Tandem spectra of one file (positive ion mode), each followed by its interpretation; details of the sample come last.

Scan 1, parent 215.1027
79.053:58 (C6H7+)
80.051:107
91.054:93 (C7H7+)
92.050:106 (C6H6N+)
93.058:98
94.064:163 (C6H8N+)
106.026:63
106.065:915 (C7H8N+)
107.049:75 (C7H7O+)
107.068:106
108.044:264 (C6H6NO+)
108.079:162
109.050:75
109.081:72
110.059:63 (C6H8NO+)
116.051:103 (C8H6N+)
117.055:94 (C5H9O3+)
118.065:280 (C8H8N+)
120.044:999 (C7H6NO+)
121.045:91
122.023:106 (C6H4NO2+)
122.060:80 (C7H8NO+)
123.055:443 (C6H7N2O+)
124.038:758 (C6H6NO2+)
125.043:115
132.100:81
133.050:197 (C5H9O4+)
133.077:53
134.027:79
134.059:860 (C8H8NO+)
135.058:121
136.036:58
136.075:169 (C8H10NO+)
138.054:103 (C7H8NO2+)
144.045:99 (C9H6NO+)
162.054:100 (C9H8NO2+)
Call: C9H15N2O4+; most likely C9H14N2O4 as [M+H]+. No structure assigned. Confidence 0.98. Observed at 34 s.

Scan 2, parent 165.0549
78.041:107
79.053:114 (C6H7+)
91.054:574 (C7H7+)
92.059:92
94.041:102 (C6H6O+•)
94.067:144
95.049:999 (C6H7O+)
96.051:168
96.079:95
103.056:128
104.050:75
107.058:76
107.072:120
108.046:124
108.079:84
109.073:82
112.042:73
118.067:91
119.049:644 (C8H7O+)
120.054:171
121.074:147
122.093:115
123.043:443 (C7H7O2+)
123.067:87
123.090:77
124.047:85
124.083:128
132.077:138
133.075:91
135.088:200
136.077:126
137.077:72
147.091:89
148.101:91
149.082:80
163.121:202
Call: Composition C9H9O3+; not identified further. Confidence 1.00. Observed at 37 s.

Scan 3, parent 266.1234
86.061:139 (C4H8NO+)
87.044:185 (C4H7O2+)
96.045:55 (C5H6NO+)
97.027:170 (C5H5O2+)
98.060:388 (C5H8NO+)
100.076:69 (C5H10NO+)
109.029:73 (C6H5O2+)
110.060:72 (C6H8NO+)
112.076:46 (C6H10NO+)
116.070:208 (C5H10NO2+)
122.071:130 (C8H10O+•)
124.075:63 (C7H10NO+)
126.055:84 (C6H8NO2+)
127.037:57
128.070:342 (C6H10NO2+)
138.053:136
140.070:84 (C7H10NO2+)
142.084:96
143.060:48
144.063:77
148.076:52 (C9H10NO+)
152.071:56 (C8H10NO2+)
162.072:51
164.070:113 (C9H10NO2+)
166.084:71
170.080:59 (C8H12NO3+)
182.081:372 (C9H12NO3+)
188.089:71
194.080:282 (C10H12NO3+)
195.083:62
212.091:165 (C10H14NO4+)
230.101:591 (C10H16NO5+)
231.104:85
248.112:999 (C10H18NO6+)
249.115:95
266.120:44 (C10H20NO7+ (precursor))
Call: Composition C10H20NO7+; not identified further. Class: Carboxylic acids and derivatives. Confidence 1.00. Observed at 17 s.

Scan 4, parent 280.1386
84.080:78 (C5H10N+)
102.091:35
104.051:32
109.073:30
112.040:87 (C5H6NO2+)
114.091:94 (C6H12NO+)
118.085:50 (C5H12NO2+)
126.090:42 (C7H12NO+)
127.038:46 (C6H7O3+)
130.085:54 (C6H12NO2+)
133.030:61
138.090:57
143.059:73
150.058:54
150.090:80
152.106:44 (C9H14NO+)
154.084:86
156.100:61
161.068:132
168.103:38
170.115:36
180.101:59 (C10H14NO2+)
196.099:69
198.112:360 (C10H16NO3+)
199.116:54
216.123:999 (C10H18NO4+)
217.125:134
234.131:53
244.118:325 (C11H18NO5+)
262.128:264 (C11H20NO6+)
263.129:63
Call: C11H22NO7+; most likely C11H21NO7 as [M+H]+. No structure assigned. Class: Carboxylic acids and derivatives. Confidence 0.98. Observed at 22 s.
Structure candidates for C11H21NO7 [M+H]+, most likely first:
- CC(C)C(NCC(=O)C(O)C(O)C(O)CO)C(=O)O, p=0.22
- N-(1-Deoxy-1-fructosyl)valine, CC(C)C(NCC1(O)OC(CO)C(O)C1O)C(=O)O, p=0.20
- N-(1-deoxy-fructopyranos-1-yl)-valine betaine, CC(C)C(NCC1(O)OCC(O)C(O)C1O)C(=O)O, p=0.19
- CC(C)C(NC(C=O)C(O)C(O)C(O)CO)C(=O)O, p=0.08
- something else, p=0.31

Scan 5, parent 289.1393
121.075:165 (C7H9N2+)
131.060:106 (C8H7N2+)
132.067:97
133.075:382 (C8H9N2+)
134.082:197 (C5H12NO3+)
135.090:184
145.075:336 (C9H9N2+)
147.091:552 (C9H11N2+)
149.070:176 (C8H9N2O+)
159.091:210 (C10H11N2+)
161.069:147
161.106:417 (C10H13N2+)
162.078:120 (C9H10N2O+•)
163.086:415 (C9H11N2O+)
169.075:92 (C11H9N2+)
171.091:138 (C11H11N2+)
175.086:999 (C10H11N2O+)
176.090:137
177.101:163 (C10H13N2O+)
181.097:175 (C9H13N2O2+)
187.086:188 (C11H11N2O+)
189.102:789 (C11H13N2O+)
190.104:120
191.081:257 (C10H11N2O2+)
193.096:358 (C10H13N2O2+)
199.106:259
205.096:364 (C11H13N2O2+)
207.111:128 (C11H15N2O2+)
211.107:181 (C10H15N2O3+)
217.097:941 (C12H13N2O2+)
218.099:113
223.107:150 (C11H15N2O3+)
235.107:418 (C12H15N2O3+)
253.117:348 (C12H17N2O4+)
271.128:600 (C12H19N2O5+)
289.139:726 (C12H21N2O6+ (precursor))
Call: C12H21N2O6+; most likely C12H20N2O6 as [M+H]+. No structure assigned. Class: Diazines. Confidence 1.00. Observed at 42 s.
Structure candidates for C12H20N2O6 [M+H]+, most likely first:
- 4-[6-(2,3,4-trihydroxybutyl)pyrazin-2-yl]butane-1,2,3-triol, OCC(O)C(O)Cc1cncc(CC(O)C(O)CO)n1, p=0.09
- 4-[5-(2,3,4-trihydroxybutyl)pyrazin-2-yl]butane-1,2,3-triol, OCC(O)C(O)Cc1cnc(CC(O)C(O)CO)cn1 (in silico), p=0.06
- something else, p=0.85

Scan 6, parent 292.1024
84.045:339 (C4H6NO+)
86.096:191 (C5H12N+)
97.028:422 (C5H5O2+)
109.024:296
110.058:253
114.052:381
124.078:236
126.054:215 (C6H8NO2+)
130.050:832 (C5H8NO3+)
132.102:498 (C6H14NO2+)
133.085:176 (C6H13O3+)
147.090:248
148.095:195
150.074:195
154.051:291 (C7H8NO3+)
159.094:215
160.096:210 (C7H14NO3+)
162.064:195
163.096:193 (C7H15O4+)
164.069:265
165.066:238
176.090:379 (C7H14NO4+)
178.101:253
179.083:186
182.082:207 (C9H12NO3+)
188.093:217
192.065:999 (C10H10NO3+)
200.092:248 (C9H14NO4+)
205.103:250
206.098:372
210.073:186
212.125:191
217.116:174
224.114:186
238.068:594
290.157:279
Call: Composition C11H18NO8+; not identified further. Confidence 0.92. Observed at 32 s.

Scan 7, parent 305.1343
109.078:135
121.076:230 (C7H9N2+)
123.055:170 (C6H7N2O+)
128.108:221
133.075:285 (C8H9N2+)
134.083:199 (C8H10N2+•)
135.054:149 (C7H7N2O+)
135.089:224
136.062:164 (C7H8N2O+•)
137.070:452 (C7H9N2O+)
145.076:195 (C9H9N2+)
149.071:679 (C8H9N2O+)
161.071:338 (C9H9N2O+)
162.077:241 (C6H12NO4+)
163.086:576 (C9H11N2O+)
165.066:135 (C8H9N2O2+)
173.070:350 (C10H9N2O+)
175.087:225 (C10H11N2O+)
177.065:130
179.081:326 (C9H11N2O2+)
187.086:196 (C11H11N2O+)
189.065:131
191.080:999 (C10H11N2O2+)
192.085:176
197.091:192
203.078:168
205.097:179
209.091:612 (C10H13N2O3+)
215.084:133
221.090:145
227.103:740 (C10H15N2O4+)
233.092:294 (C12H13N2O3+)
251.103:176
269.113:210 (C12H17N2O5+)
287.123:288 (C12H19N2O6+)
305.135:206 (C12H21N2O7+ (precursor))
Call: [M+H]+ of C12H20N2O7. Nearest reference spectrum Deoxyfructosazine, OCC(O)C(O)Cc1cnc(C(O)C(O)C(O)CO)cn1; the fit is partial, so an isomer is as likely. Belongs to Organoheterocyclic compounds / Diazines. Observed at 25 s.

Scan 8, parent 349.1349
95.061:59 (C5H7N2+)
112.087:86 (C5H10N3+)
114.101:38
115.086:58 (C5H11N2O+)
116.070:216 (C5H10NO2+)
128.033:37
130.097:133 (C5H12N3O+)
136.061:117 (C4H10NO4+)
138.016:91
142.085:32
144.065:44 (C6H10NO3+)
156.029:57 (C6H6NO4+)
157.107:44
158.091:197
164.032:49
174.041:47
175.118:999 (C6H15N4O2+)
176.121:67
180.066:39
185.097:44
186.075:80 (C8H12NO4+)
190.050:103 (C10H8NO3+)
201.096:47
202.098:49 (C11H12N3O+)
208.060:49 (C10H10NO4+)
210.079:34
226.070:72
235.070:130 (C11H11N2O4+)
236.055:166 (C11H10NO5+)
245.123:182 (C9H17N4O4+)
254.066:35
259.139:83 (C10H19N4O4+)
260.066:51 (C12H10N3O4+)
289.112:70
290.086:47
349.135:204 (C12H21N4O8+ (precursor))
Call: C12H21N4O8+; most likely C12H20N4O8 as [M+H]+. No structure assigned. Class: Carboxylic acids and derivatives. Confidence 0.91. Observed at 29 s.
Structure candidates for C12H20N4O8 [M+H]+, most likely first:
- N=C(N)NCCCC(NC(=O)C(O)(CC(=O)O)CC(=O)O)C(=O)O, p=0.26
- N2-(2-Carboxymethyl-2-hydroxysuccinoyl)arginine, COC(=O)C(O)(CC(=O)O)C(=O)NC(CCCNC(=N)N)C(=O)O, p=0.06
- something else, p=0.68

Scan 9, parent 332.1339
95.060:46
106.064:77 (C7H8N+)
108.081:793 (C7H10N+)
109.084:54
123.067:46
124.074:197
134.060:145 (C8H8NO+)
135.057:37
136.075:180 (C8H10NO+)
138.018:71 (C6H4NO3+)
149.071:59
152.070:999 (C8H10NO2+)
153.074:64
164.033:53 (C8H6NO3+)
165.057:36
167.079:34
180.065:40
182.081:40
190.050:55
191.080:47
201.099:36
208.059:59
209.093:50
226.069:49 (C10H12NO5+)
227.101:50
235.072:99
235.110:40
236.056:118 (C11H10NO5+)
253.118:45
271.103:65
289.101:35
295.126:56
313.138:140
314.125:262 (C14H20NO7+)
315.126:33
332.132:136 (C14H22NO8+ (precursor))
Call: C14H22NO8+; most likely C14H21NO8 as [M+H]+. No structure assigned. Confidence 0.99. Observed at 39 s.
Structure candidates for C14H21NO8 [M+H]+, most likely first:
- Cc1ncc(COCC2OC(O)C(O)C(O)C2O)c(CO)c1O, p=0.07
- Pyridoxine + O-Hex, Cc1ncc(COC2OC(CO)C(O)C(O)C2O)c(CO)c1O, p=0.04
- something else, p=0.89

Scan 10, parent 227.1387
107.059:40
109.075:194 (C6H9N2+)
121.075:261 (C7H9N2+)
122.082:49 (C4H12NO3+)
123.090:32
135.092:295 (C8H11N2+)
136.097:184 (C5H14NO3+)
137.108:90 (C8H13N2+)
149.107:590 (C9H13N2+)
150.064:38
150.114:999 (C9H14N2+•)
151.086:44 (C8H11N2O+)
151.120:84
163.122:208 (C10H15N2+)
164.123:39
165.099:35
179.118:741 (C10H15N2O+)
180.123:79
191.117:106 (C11H15N2O+)
209.128:675 (C11H17N2O2+)
210.130:72
227.138:625 (C11H19N2O3+ (precursor))
Call: C11H19N2O3+; most likely C11H18N2O3 as [M+H]+. No structure assigned. Confidence 0.91. Observed at 31 s.

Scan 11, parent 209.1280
92.049:143 (C6H6N+)
93.058:215 (C6H7N+•)
94.065:173 (C6H8N+)
107.060:157 (C6H7N2+)
108.069:162 (C6H8N2+•)
117.057:136 (C8H7N+•)
120.078:106
121.076:999 (C7H9N2+)
122.084:178 (C7H10N2+•)
123.090:370
131.059:93
132.070:306
133.077:240 (C8H9N2+)
135.091:395 (C8H11N2+)
136.099:377 (C8H12N2+•)
137.106:295
146.090:131
147.090:194
149.107:768 (C9H13N2+)
150.113:232
161.104:108
162.064:97
163.122:110 (C10H15N2+)
167.080:776 (C8H11N2O2+)
175.087:100 (C10H11N2O+)
175.121:184
176.066:122
177.100:212
179.120:153
191.120:167
193.100:126
193.134:541
207.089:96
207.111:105
207.152:183
209.128:705 (C11H17N2O2+ (precursor))
Call: Composition C11H17N2O2+; not identified further. Confidence 1.00. Observed at 54 s.

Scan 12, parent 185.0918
91.057:60
93.045:489 (C5H5N2+)
94.053:318 (C5H6N2+•)
95.061:568 (C5H7N2+)
96.045:52 (C5H6NO+)
96.067:97
104.048:158 (C7H6N+)
106.053:126 (C6H6N2+•)
107.060:579 (C6H7N2+)
108.065:124
109.072:100
111.052:129
112.075:999 (C6H10NO+)
113.081:80
118.052:151 (C7H6N2+•)
119.060:767 (C7H7N2+)
120.063:137
121.075:938 (C7H9N2+)
122.076:156
123.055:199 (C6H7N2O+)
124.062:65
124.076:65 (C7H10NO+)
131.059:269
132.067:189 (C5H10NO3+)
134.048:50
135.091:72
137.073:70
137.107:55
140.070:352 (C7H10NO2+)
146.063:50
147.056:86
148.072:81
149.070:387 (C8H9N2O+)
150.073:70
166.087:59
167.081:142 (C8H11N2O2+)
Call: C8H13N2O3+; most likely C8H12N2O3 as [M+H]+. No structure assigned. Class: Diazines. Confidence 0.97. Observed at 42 s.
Structure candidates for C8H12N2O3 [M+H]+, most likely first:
- 4-pyrazin-2-ylbutane-1,2,3-triol, OCC(O)C(O)Cc1cnccn1, p=0.49
- 3-[3-(hydroxymethyl)pyrazin-2-yl]propane-1,2-diol, OCc1nccnc1CC(O)CO, p=0.04
- something else, p=0.47

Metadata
Source: Solanum tuberosum
Mass spectrometer: maXis Impact
Strain: Purple Majesty
Material: potato tuber
Method: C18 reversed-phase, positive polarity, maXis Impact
Flesh color: Purple
Treatment: Chips
Study: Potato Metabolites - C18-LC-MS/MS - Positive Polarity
Keywords: Potato metabolites
